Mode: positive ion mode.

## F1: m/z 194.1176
91.054 3
107.049 5 C7H7O+
121.065 67 C8H9O+
122.019 2
133.065 2
135.044 15 C8H7O2+
149.060 98 C9H9O2+
151.075 6 C9H11O2+
167.070 17
194.118 100 C11H16NO2+ (precursor)
Call: The ion is C11H16NO2+. Estimated probability 1.00. RT 38 s.

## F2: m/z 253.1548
105.070 2
133.065 5 C9H9O+
151.075 12 C9H11O2+
163.039 7
163.075 3
165.054 2
181.050 8
208.097 100 C11H14NO3+
208.133 62 C12H18NO2+
221.164 2
Call: Ion formula probably C13H21N2O3+. Estimated probability 0.63. RT 46 s.

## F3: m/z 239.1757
84.081 4
91.054 2
105.070 6 C8H9+
133.065 14
149.060 2
151.075 30 C9H11O2+
163.075 9
165.091 1
194.118 22 C11H16NO2+
208.133 100 C12H18NO2+
Call: C13H23N2O2+; most likely C13H22N2O2 as [M+H]+. No structure assigned. Estimated probability 0.95. RT 51 s.
Structure candidates for C13H22N2O2 [M+H]+, most likely first: 2,6-bis[(dimethylamino)methyl]-4-methoxyphenol, COc1cc(CN(C)C)c(O)c(CN(C)C)c1 (5%); CN(C)Cc1cc(CO)cc(CN(C)C)c1O (in silico) (5%); not listed (90%)

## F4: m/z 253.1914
105.070 4 C8H9+
133.065 10 C9H9O+
151.075 20 C9H11O2+
163.075 6
165.091 1
208.133 100 C12H18NO2+
Call: The ion is C14H25N2O2+. Estimated probability 0.99. RT 52 s.

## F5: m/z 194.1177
91.054 3
99.044 4
107.049 5 C7H7O+
121.065 74 C8H9O+
127.039 3
135.044 18 C8H7O2+
149.060 100 C9H9O2+
151.075 5 C9H11O2+
167.070 17
194.118 98 C11H16NO2+ (precursor)
Call: The ion is C11H16NO2+. Estimated probability 1.00. RT 58 s.

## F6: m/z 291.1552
88.076 13 C4H10NO+
137.071 26 C7H9N2O+
151.087 13 C8H11N2O+
169.097 92 C8H13N2O2+
179.082 80 C9H11N2O2+
181.097 24 C9H13N2O2+
192.138 13
193.097 100 C10H13N2O2+
211.108 39 C10H15N2O3+
249.145 41 C10H21N2O5+
Call: C12H23N2O6+; most likely C12H22N2O6 as [M+H]+. No structure assigned. Estimated probability 0.95. RT 72 s.

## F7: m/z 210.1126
91.054 1
119.049 7 C8H7O+
147.044 6 C9H7O2+
149.060 2
165.055 100 C9H9O3+
192.102 72 C11H14NO2+
210.113 23 C11H16NO3+ (precursor)
Call: C11H16NO3+; most likely C11H15NO3 as [M+H]+. No structure assigned. Estimated probability 0.97. RT 80 s.

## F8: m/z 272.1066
100.076 15 C5H10NO+
109.076 20 C6H9N2+
141.048 10 C6H9N2S+
170.075 21 C7H12N3S+
181.044 11 C8H9N2OS+
182.092 16 C8H12N3O2+
212.085 15 C9H14N3OS+
213.069 29 C9H13N2O2S+
230.096 41 C9H16N3O2S+
272.105 100 C11H18N3O3S+ (precursor)
Call: C11H18N3O3S+; most likely C11H17N3O3S as [M+H]+. No structure assigned. Estimated probability 0.98. RT 91 s.
Structure candidates for C11H17N3O3S [M+H]+, most likely first: COC(=O)C(Cc1c(SC)ncn1C)NC(C)=O (in silico) (11%); not listed (89%)

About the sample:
Source given for the study: environmental samples
Acquired on: Q Exactive
Preparation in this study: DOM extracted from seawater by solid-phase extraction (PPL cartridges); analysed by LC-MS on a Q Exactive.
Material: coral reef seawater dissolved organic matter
Extract: solid-phase extraction (PPL)
Setting: coral reef
Method: Q Exactive LC-MS
Study: DOM - Curacao Coral Reef
Tags: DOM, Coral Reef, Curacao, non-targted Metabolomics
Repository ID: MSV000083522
